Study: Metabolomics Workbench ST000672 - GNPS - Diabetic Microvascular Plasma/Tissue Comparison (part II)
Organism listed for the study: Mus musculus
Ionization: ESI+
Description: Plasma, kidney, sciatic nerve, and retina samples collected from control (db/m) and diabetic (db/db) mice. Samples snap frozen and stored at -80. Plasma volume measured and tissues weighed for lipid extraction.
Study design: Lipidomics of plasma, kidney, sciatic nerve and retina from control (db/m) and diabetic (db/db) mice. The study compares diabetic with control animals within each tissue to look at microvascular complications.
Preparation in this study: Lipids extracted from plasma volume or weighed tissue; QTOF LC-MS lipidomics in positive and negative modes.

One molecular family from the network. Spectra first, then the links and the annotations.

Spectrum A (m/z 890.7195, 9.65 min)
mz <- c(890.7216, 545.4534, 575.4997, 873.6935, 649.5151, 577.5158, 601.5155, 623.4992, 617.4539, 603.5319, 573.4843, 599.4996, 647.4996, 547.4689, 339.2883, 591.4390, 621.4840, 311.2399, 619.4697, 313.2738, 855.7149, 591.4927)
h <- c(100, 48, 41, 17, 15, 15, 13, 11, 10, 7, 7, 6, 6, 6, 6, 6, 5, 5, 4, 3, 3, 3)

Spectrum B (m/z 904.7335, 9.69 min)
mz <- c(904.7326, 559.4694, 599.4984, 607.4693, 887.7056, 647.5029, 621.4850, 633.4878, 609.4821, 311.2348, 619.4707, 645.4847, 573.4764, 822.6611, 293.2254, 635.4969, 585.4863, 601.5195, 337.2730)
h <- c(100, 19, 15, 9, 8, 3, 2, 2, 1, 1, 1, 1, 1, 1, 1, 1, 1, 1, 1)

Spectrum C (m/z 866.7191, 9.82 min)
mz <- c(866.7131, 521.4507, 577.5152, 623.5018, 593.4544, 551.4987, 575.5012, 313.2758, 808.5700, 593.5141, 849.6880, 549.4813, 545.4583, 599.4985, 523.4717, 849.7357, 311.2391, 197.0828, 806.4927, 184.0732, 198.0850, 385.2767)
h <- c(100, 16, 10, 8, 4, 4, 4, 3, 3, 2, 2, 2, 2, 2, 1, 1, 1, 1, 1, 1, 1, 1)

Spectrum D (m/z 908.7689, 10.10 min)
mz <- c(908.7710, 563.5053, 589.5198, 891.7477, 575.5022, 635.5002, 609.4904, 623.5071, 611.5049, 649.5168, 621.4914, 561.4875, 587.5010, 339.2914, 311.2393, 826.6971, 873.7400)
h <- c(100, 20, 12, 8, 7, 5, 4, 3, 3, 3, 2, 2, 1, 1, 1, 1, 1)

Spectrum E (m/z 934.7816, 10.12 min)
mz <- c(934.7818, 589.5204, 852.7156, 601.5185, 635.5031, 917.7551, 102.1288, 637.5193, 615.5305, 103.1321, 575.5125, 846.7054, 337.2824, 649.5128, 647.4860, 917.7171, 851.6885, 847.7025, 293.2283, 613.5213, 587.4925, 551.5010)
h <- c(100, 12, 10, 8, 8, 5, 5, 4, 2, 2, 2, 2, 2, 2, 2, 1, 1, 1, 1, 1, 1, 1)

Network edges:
D vs B: delta m/z 4.0354, +H4
D vs A: delta m/z 18.0494, +CH6
E vs D: delta m/z 26.0127, +C2H2
A vs C: delta m/z 24.0004, +C2

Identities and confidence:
D: Lipid: TG 55:7 (C58H98O6, [M+NH4]+). Only the total of carbons and double bonds is known.
B: triacylglycerol; TG 55:9; C58H94O6; [M+NH4]+. Sum composition; the individual chains are not resolved.
A: [M+NH4]+ of TG 54:9, C57H92O6 (rule-based lipid annotation). Only the total of carbons and double bonds is known.
E: Ion formula C60H104NO6+; adduct and structure open. Class: Glycerolipids.
C: Lipid: TG 52:7 (C55H92O6, [M+NH4]+).
